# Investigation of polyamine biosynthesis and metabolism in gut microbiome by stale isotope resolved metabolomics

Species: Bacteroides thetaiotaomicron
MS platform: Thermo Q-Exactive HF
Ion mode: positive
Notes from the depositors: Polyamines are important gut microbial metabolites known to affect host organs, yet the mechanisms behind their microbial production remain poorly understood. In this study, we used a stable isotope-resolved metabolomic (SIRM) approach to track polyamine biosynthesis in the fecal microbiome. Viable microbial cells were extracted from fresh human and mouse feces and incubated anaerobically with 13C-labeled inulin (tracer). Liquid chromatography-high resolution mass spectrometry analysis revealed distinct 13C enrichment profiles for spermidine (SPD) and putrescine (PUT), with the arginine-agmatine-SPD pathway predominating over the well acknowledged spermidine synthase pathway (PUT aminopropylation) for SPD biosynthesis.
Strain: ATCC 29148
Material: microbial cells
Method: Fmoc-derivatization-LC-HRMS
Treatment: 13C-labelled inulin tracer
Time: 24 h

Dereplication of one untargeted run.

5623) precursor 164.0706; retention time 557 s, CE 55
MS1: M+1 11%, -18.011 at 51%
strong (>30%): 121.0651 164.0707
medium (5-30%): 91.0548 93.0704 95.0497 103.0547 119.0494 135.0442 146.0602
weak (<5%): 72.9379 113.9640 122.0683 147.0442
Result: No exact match. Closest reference: noroxyhydrastinine, O=C1NCCc2cc3c(cc21)OCO3 ([M+H]+ 192.0655), shifted by -27.9949 (-CO). 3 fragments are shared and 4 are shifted. So [M+H]+ of C9H9NO2. Treat the relationship as a lead only.
Assigned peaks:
- 164.0707: precursor
- 147.0442: C9H7O2+ loss of NH3
- 146.0602: C9H8NO+ loss of H2O
- 135.0442: C8H7O2+ loss of CH3N
- 121.0651: C8H9O+ loss of HNCO
- 119.0494: C8H7O+ loss of CH3NO
- 91.0548: C7H7+ loss of C2H3NO2

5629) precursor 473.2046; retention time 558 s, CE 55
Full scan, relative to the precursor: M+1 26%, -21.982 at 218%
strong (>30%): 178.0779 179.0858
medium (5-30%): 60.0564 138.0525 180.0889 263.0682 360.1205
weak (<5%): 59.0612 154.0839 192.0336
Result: C26H30N2NaO5+; most likely C26H30N2O5 as [M+Na]+. No structure assigned.
Assigned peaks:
- 263.0682: C15H12NaO3+
- 179.0858: C14H11+
- 178.0779: C14H10+•
- 138.0525: C5H9NNaO2+
Ranked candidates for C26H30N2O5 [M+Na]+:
- CCC(C)C(NC(=O)OCC1c2ccccc2-c2ccccc21)C(=O)N1CCCC1C(=O)O 0.06
- CC(C)CC(NC(=O)C1CCCN1C(=O)OCC1c2ccccc2-c2ccccc21)C(=O)O 0.06
- CC(C)CC(NC(=O)OCC1c2ccccc2-c2ccccc21)C(=O)N1CCCC1C(=O)O 0.05
- CC(C)(C)N(CC(=O)O)C(=O)C1(NC(=O)OCC2c3ccccc3-c3ccccc32)CCC1 0.04
- something else 0.79

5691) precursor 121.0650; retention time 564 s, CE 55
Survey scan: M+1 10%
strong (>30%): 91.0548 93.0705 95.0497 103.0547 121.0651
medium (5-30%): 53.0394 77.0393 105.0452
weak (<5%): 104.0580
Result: Ion formula C8H9O+; adduct and structure open. Possibly formed in the source.
Assigned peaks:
- 121.0651: precursor
- 103.0547: C8H7+ loss of H2O
- 95.0497: C6H7O+ loss of C2H2
- 93.0705: C7H9+ loss of CO
- 91.0548: C7H7+ loss of CH2O
- 77.0393: C6H5+ loss of C2H4O
- 53.0394: C4H5+ loss of C4H4O

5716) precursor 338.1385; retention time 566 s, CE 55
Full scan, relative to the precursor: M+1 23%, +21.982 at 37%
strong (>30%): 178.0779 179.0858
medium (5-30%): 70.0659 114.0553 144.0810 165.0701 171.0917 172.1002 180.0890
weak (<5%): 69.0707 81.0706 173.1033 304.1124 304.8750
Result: Ion formula C20H20NO4+; adduct and structure open. Class: Fluorenes.
Assigned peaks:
- 179.0858: C14H11+
- 178.0779: C14H10+•
- 165.0701: C13H9+
- 144.0810: C10H10N+
- 114.0553: C5H8NO2+
- 81.0706: C6H9+
- 70.0659: C4H8N+

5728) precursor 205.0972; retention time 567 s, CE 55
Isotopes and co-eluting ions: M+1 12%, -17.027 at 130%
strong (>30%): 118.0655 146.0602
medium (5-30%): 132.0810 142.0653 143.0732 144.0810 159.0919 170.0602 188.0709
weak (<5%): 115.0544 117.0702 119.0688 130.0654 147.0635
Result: Putatively Tryptophan (C11H12N2O2, [M+H]+): OC(=O)C(N)Cc1c[nH]c2ccccc12. Belongs to Indoles and derivatives.
Assigned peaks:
- 188.0709: C11H10NO2+ loss of NH3
- 170.0602: C11H8NO+ loss of H2O + NH3
- 159.0919: C10H11N2+ tryptophan immonium
- 146.0602: C9H8NO+ loss of C2H5NO
- 144.0810: C10H10N+ loss of CH3NO2
- 143.0732: C10H9N+•
- 142.0653: C10H8N+ loss of CH5NO2
- 132.0810: C9H10N+ from *Cc1c[nH]c2ccccc12
- 130.0654: C9H8N+ indolylmethyl (quinolinium)
- 118.0655: C8H8N+ from *c1c[nH]c2ccccc12
- 117.0702: C9H9+ loss of C2H4N2O2
- 115.0544: C9H7+ loss of C2H6N2O2

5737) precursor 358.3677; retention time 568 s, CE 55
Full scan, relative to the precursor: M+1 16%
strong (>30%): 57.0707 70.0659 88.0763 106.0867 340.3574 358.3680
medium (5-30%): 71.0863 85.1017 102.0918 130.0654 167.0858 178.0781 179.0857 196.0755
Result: Ion formula C22H48NO2+; adduct and structure open.
Assigned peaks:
- 358.3680: precursor
- 85.1017: C6H13+
- 71.0863: C5H11+
- 57.0707: C4H9+

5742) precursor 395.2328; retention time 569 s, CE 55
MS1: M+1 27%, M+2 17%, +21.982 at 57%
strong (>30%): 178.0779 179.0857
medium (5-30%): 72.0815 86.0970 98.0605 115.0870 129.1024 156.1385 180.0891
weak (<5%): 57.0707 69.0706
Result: Ion formula C24H31N2O3+; adduct and structure open.
Assigned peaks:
- 179.0857: C14H11+
- 178.0779: C14H10+•
- 156.1385: C9H18NO+
- 129.1024: C6H13N2O+
- 115.0870: C5H11N2O+
- 98.0605: C5H8NO+
- 86.0970: C5H12N+
- 72.0815: C4H10N+

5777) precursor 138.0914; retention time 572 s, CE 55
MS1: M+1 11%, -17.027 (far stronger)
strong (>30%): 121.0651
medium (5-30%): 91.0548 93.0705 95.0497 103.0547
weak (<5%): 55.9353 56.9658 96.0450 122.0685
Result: Ion formula C8H12NO+; adduct and structure open. Class: Benzene and substituted derivatives.
Assigned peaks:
- 121.0651: C8H9O+ loss of NH3
- 103.0547: C8H7+ loss of H2O + NH3
- 96.0450: C5H6NO+ loss of C3H6
- 95.0497: C6H7O+ loss of C2H5N
- 93.0705: C7H9+ loss of CH3NO
- 91.0548: C7H7+ loss of CH5NO

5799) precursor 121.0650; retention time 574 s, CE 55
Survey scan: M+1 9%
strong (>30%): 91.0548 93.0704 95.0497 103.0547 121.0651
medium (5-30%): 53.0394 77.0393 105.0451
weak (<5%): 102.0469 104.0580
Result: Ion formula C8H9O+; adduct and structure open. Possibly formed in the source.
Assigned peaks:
- 121.0651: precursor
- 103.0547: C8H7+ loss of H2O
- 95.0497: C6H7O+ loss of C2H2
- 93.0704: C7H9+ loss of CO
- 91.0548: C7H7+ loss of CH2O
- 77.0393: C6H5+ loss of C2H4O
- 53.0394: C4H5+ loss of C4H4O

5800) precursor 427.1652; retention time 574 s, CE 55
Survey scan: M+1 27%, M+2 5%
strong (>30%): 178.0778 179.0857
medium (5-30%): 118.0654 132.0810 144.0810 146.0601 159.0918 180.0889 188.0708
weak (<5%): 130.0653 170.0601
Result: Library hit: O=C(NC(Cc1c[nH]c2ccccc12)C(=O)O)OCC1c2ccccc2-c2ccccc21; C26H22N2O4; [M+H]+. A positional isomer or stereoisomer could give the same spectrum.
Assigned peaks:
- 188.0708: C11H10NO2+ from *C(Cc1c[nH]c2ccccc12)C(=O)O
- 179.0857: C14H11+ from *CC1c2ccccc2-c2ccccc21
- 178.0778: C14H10+•
- 170.0601: C11H8NO+
- 159.0918: C10H11N2+ tryptophan immonium
- 146.0601: C9H8NO+
- 144.0810: C10H10N+
- 132.0810: C9H10N+ from *Cc1c[nH]c2ccccc12
- 130.0653: C9H8N+ indolylmethyl (quinolinium)
- 118.0654: C8H8N+ from *c1c[nH]c2ccccc12

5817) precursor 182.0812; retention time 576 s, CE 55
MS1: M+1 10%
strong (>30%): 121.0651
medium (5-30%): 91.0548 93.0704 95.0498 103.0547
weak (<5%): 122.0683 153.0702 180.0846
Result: Ion formula C9H12NO3+; adduct and structure open.
Assigned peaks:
- 121.0651: C8H9O+ loss of CH3NO2
- 103.0547: C8H7+ loss of CH5NO3
- 95.0498: C6H7O+ loss of C3H5NO2
- 93.0704: C7H9+ loss of C2H3NO3
- 91.0548: C7H7+ loss of C2H5NO3

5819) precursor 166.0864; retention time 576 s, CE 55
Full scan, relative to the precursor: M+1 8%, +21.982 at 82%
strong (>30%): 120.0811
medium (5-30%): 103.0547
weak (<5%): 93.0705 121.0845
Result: [M+H]+, C9H11NO2, NC(Cc1ccccc1)C(=O)O, Phenylalanine [level 2]. Compound class: Carboxylic acids and derivatives.
Assigned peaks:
- 120.0811: C8H10N+ loss of CH2O2
- 103.0547: C8H7+ loss of CH5NO2
- 93.0705: C7H9+ loss of C2H3NO2

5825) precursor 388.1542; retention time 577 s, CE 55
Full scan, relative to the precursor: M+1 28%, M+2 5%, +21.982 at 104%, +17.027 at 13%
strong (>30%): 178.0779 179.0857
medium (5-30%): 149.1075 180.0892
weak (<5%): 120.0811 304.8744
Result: Ion formula C24H22NO4+; adduct and structure open.
Assigned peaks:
- 179.0857: C14H11+
- 178.0779: C14H10+•
- 120.0811: C8H10N+

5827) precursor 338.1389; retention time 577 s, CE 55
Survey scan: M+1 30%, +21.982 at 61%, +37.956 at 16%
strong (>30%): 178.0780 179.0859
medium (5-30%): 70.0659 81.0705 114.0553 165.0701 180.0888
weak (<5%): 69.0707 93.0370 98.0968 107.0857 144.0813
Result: Ion formula C20H20NO4+; adduct and structure open.
Assigned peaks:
- 179.0859: C14H11+
- 178.0780: C14H10+•
- 165.0701: C13H9+
- 114.0553: C5H8NO2+
- 81.0705: C6H9+
- 70.0659: C4H8N+
- 69.0707: C5H9+

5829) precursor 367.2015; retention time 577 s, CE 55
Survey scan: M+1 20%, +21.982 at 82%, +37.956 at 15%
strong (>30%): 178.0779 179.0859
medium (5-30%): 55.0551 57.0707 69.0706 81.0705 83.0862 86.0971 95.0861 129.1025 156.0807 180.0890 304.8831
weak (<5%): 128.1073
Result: C22H27N2O3+; most likely C22H26N2O3 as [M+H]+. No structure assigned. Class: Fluorenes.
Assigned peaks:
- 179.0859: C14H11+
- 178.0779: C14H10+•
- 156.0807: C11H10N+
- 129.1025: C6H13N2O+
- 128.1073: C7H14NO+
- 95.0861: C7H11+
- 86.0971: C5H12N+
- 83.0862: C6H11+
- 81.0705: C6H9+
- 69.0706: C5H9+
- 57.0707: C4H9+
- 55.0551: C4H7+
Ranked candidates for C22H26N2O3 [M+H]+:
- CC(=O)NCCCCCNC(=O)OCC1c2ccccc2-c2ccccc21 (in silico) 0.22
- something else 0.78

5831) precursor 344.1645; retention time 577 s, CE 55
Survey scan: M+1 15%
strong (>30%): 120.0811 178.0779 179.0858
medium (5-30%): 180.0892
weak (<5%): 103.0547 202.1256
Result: Ion formula C23H22NO2+; adduct and structure open.
Assigned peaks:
- 179.0858: C14H11+
- 178.0779: C14H10+•
- 120.0811: C8H10N+

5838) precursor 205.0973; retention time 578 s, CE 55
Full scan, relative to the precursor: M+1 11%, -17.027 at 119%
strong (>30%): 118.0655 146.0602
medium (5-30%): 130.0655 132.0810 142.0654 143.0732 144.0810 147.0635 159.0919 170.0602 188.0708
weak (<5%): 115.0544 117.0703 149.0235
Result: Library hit: Tryptophan; C11H12N2O2; [M+H]+; NC(Cc1c[nH]c2ccccc12)C(=O)O.
Assigned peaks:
- 188.0708: C11H10NO2+ loss of NH3
- 170.0602: C11H8NO+ loss of H2O + NH3
- 159.0919: C10H11N2+ tryptophan immonium
- 146.0602: C9H8NO+ loss of C2H5NO
- 144.0810: C10H10N+ loss of CH3NO2
- 143.0732: C10H9N+•
- 142.0654: C10H8N+ loss of CH5NO2
- 132.0810: C9H10N+ from *Cc1c[nH]c2ccccc12
- 130.0655: C9H8N+ indolylmethyl (quinolinium)
- 118.0655: C8H8N+ from *c1c[nH]c2ccccc12
- 117.0703: C9H9+ loss of C2H4N2O2
- 115.0544: C9H7+ loss of C2H6N2O2

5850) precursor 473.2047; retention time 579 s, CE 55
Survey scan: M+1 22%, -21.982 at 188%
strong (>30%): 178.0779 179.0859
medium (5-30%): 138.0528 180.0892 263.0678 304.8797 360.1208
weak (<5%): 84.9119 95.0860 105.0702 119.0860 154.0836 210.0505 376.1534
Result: C26H30N2NaO5+; most likely C26H30N2O5 as [M+Na]+. No structure assigned.
Assigned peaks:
- 263.0678: C12H11N2O5+
- 179.0859: C14H11+
- 178.0779: C14H10+•
- 154.0836: C6H13NNaO2+
- 138.0528: C5H9NNaO2+
- 95.0860: C7H11+
Ranked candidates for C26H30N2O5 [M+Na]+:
- CCC(C)C(NC(=O)OCC1c2ccccc2-c2ccccc21)C(=O)N1CCCC1C(=O)O 0.06
- CC(C)CC(NC(=O)C1CCCN1C(=O)OCC1c2ccccc2-c2ccccc21)C(=O)O 0.06
- CC(C)CC(NC(=O)OCC1c2ccccc2-c2ccccc21)C(=O)N1CCCC1C(=O)O 0.05
- CC(C)(C)N(CC(=O)O)C(=O)C1(NC(=O)OCC2c3ccccc3-c3ccccc32)CCC1 0.04
- something else 0.79

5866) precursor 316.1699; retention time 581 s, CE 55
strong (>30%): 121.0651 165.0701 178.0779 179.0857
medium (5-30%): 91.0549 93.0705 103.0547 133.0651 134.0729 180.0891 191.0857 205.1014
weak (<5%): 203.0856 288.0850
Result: Tentative composition C22H22NO+.
Assigned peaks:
- 205.1014: C16H13+
- 203.0856: C16H11+
- 191.0857: C15H11+
- 179.0857: C14H11+
- 178.0779: C14H10+•
- 165.0701: C13H9+
- 133.0651: C9H9O+
- 121.0651: C8H9O+
- 103.0547: C8H7+
- 93.0705: C7H9+
- 91.0549: C7H7+

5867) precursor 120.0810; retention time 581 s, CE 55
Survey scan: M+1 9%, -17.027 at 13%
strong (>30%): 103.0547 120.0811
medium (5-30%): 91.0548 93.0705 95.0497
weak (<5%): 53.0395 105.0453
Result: Ion formula C8H10N+; adduct and structure open. Possibly formed in the source.
Assigned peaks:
- 120.0811: precursor
- 103.0547: C8H7+ loss of NH3
- 93.0705: C7H9+ loss of HCN
- 91.0548: C7H7+ loss of CH3N
- 53.0395: C4H5+ loss of C4H5N

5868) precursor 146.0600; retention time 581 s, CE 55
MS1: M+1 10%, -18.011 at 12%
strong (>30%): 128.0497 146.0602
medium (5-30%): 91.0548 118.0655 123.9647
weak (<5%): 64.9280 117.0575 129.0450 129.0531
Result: Ion formula C9H8NO+; adduct and structure open. Class: Isoquinolines and derivatives. Possibly formed in the source.
Assigned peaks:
- 146.0602: precursor
- 128.0497: C9H6N+ loss of H2O
- 118.0655: C8H8N+ loss of CO
- 91.0548: C7H7+ loss of C2HNO

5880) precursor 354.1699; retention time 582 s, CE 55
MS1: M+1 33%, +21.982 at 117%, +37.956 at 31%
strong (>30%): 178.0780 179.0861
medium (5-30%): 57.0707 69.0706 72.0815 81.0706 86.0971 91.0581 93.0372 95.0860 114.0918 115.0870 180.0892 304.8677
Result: Ion formula C21H24NO4+; adduct and structure open.
Assigned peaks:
- 179.0861: C14H11+
- 178.0780: C14H10+•
- 114.0918: C6H12NO+
- 95.0860: C7H11+
- 86.0971: C5H12N+
- 81.0706: C6H9+
- 72.0815: C4H10N+
- 69.0706: C5H9+
- 57.0707: C4H9+

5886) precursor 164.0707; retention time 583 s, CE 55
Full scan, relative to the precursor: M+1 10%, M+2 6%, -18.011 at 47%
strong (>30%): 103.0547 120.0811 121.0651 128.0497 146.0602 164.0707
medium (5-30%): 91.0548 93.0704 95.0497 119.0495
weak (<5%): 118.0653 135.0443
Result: Ion formula C9H10NO2+; adduct and structure open.
Assigned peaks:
- 164.0707: precursor
- 146.0602: C9H8NO+ loss of H2O
- 128.0497: C9H6N+ loss of 2 H2O
- 121.0651: C8H9O+ loss of HNCO
- 120.0811: C8H10N+ loss of CO2
- 119.0495: C8H7O+ loss of CH3NO
- 103.0547: C8H7+ loss of CH3NO2
- 95.0497: C6H7O+ loss of C3H3NO
- 93.0704: C7H9+ loss of C2HNO2
- 91.0548: C7H7+ loss of C2H3NO2
Ranked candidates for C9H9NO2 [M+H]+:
- 4-phenyl-1,3-oxazolidin-2-one, O=C1NC(c2ccccc2)CO1 0.49
- 2-isocyanato-2-phenylethanol, O=C=NC(CO)c1ccccc1 0.04
- 5-phenyl-1,3-oxazolidin-2-one, O=C1NCC(c2ccccc2)O1 0.03
- something else 0.44

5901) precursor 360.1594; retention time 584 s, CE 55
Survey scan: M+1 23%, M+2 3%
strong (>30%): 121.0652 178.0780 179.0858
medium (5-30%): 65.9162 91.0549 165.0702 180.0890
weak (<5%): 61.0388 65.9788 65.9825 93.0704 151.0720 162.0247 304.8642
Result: Ion formula C23H22NO3+; adduct and structure open. Class: Fluorenes.
Assigned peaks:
- 179.0858: C14H11+
- 178.0780: C14H10+•
- 165.0702: C13H9+
- 121.0652: C8H9O+
- 91.0549: C7H7+

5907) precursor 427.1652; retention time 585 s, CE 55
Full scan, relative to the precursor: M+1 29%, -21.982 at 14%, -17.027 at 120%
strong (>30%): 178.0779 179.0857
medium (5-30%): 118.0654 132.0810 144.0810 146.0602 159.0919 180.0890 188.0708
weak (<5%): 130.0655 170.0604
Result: [M+H]+ of C26H22N2O4; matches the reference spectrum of c12ccccc1C(COC(=O)NC(Cc1c[nH]c3ccccc13)C(=O)O)c1ccccc1-2.
Assigned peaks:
- 188.0708: C11H10NO2+ from *C(Cc1c[nH]c2ccccc12)C(=O)O
- 179.0857: C14H11+ from *CC1c2ccccc2-c2ccccc21
- 178.0779: C14H10+•
- 170.0604: C11H8NO+
- 159.0919: C10H11N2+ tryptophan immonium
- 146.0602: C9H8NO+
- 144.0810: C10H10N+
- 132.0810: C9H10N+ from *Cc1c[nH]c2ccccc12
- 130.0655: C9H8N+ indolylmethyl (quinolinium)
- 118.0654: C8H8N+ from *c1c[nH]c2ccccc12

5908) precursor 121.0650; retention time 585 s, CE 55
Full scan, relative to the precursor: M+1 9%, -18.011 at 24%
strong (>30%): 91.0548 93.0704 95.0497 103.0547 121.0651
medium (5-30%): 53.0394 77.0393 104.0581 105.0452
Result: Ion formula C8H9O+; adduct and structure open. Possibly formed in the source.
Assigned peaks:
- 121.0651: precursor
- 103.0547: C8H7+ loss of H2O
- 95.0497: C6H7O+ loss of C2H2
- 93.0704: C7H9+ loss of CO
- 91.0548: C7H7+ loss of CH2O
- 77.0393: C6H5+ loss of C2H4O
- 53.0394: C4H5+ loss of C4H4O

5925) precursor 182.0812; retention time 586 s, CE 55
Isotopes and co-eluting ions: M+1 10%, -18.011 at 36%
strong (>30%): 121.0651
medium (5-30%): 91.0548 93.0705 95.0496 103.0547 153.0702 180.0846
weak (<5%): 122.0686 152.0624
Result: Ion formula C9H12NO3+; adduct and structure open.
Assigned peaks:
- 121.0651: C8H9O+ loss of CH3NO2
- 103.0547: C8H7+ loss of CH5NO3
- 95.0496: C6H7O+ loss of C3H5NO2
- 93.0705: C7H9+ loss of C2H3NO3
- 91.0548: C7H7+ loss of C2H5NO3

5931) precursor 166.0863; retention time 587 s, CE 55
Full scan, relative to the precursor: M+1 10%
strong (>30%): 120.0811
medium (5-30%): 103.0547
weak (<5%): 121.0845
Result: C9H11NO2, seen as [M+H]+. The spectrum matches Phenylalanine, c1ccc(CC(N)C(=O)O)cc1 (MSI level 2).
Assigned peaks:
- 120.0811: C8H10N+ loss of CH2O2
- 103.0547: C8H7+ loss of CH5NO2

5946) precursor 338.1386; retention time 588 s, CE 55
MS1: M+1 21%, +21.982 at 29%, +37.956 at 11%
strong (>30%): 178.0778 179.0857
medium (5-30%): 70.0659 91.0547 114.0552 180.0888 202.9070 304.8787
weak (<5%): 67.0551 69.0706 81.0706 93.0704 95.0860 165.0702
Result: Ion formula C20H20NO4+; adduct and structure open. Class: Fluorenes.
Assigned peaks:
- 179.0857: C14H11+
- 178.0778: C14H10+•
- 165.0702: C13H9+
- 114.0552: C5H8NO2+
- 95.0860: C7H11+
- 91.0547: C7H7+
- 81.0706: C6H9+
- 70.0659: C4H8N+
- 69.0706: C5H9+

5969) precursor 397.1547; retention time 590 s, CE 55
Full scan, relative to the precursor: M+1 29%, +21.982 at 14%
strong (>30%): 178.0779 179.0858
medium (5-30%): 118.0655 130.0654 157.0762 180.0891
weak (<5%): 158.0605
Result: C25H21N2O3+; most likely C25H20N2O3 as [M+H]+. No structure assigned.
Assigned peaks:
- 179.0858: C14H11+
- 178.0779: C14H10+•
- 158.0605: C10H8NO+
- 157.0762: C10H9N2+
- 130.0654: C9H8N+
- 118.0655: C8H8N+
Ranked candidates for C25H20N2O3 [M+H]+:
- O=C(NCC(=O)c1c[nH]c2ccccc12)OCC1c2ccccc2-c2ccccc21 (in silico) 0.19
- something else 0.81
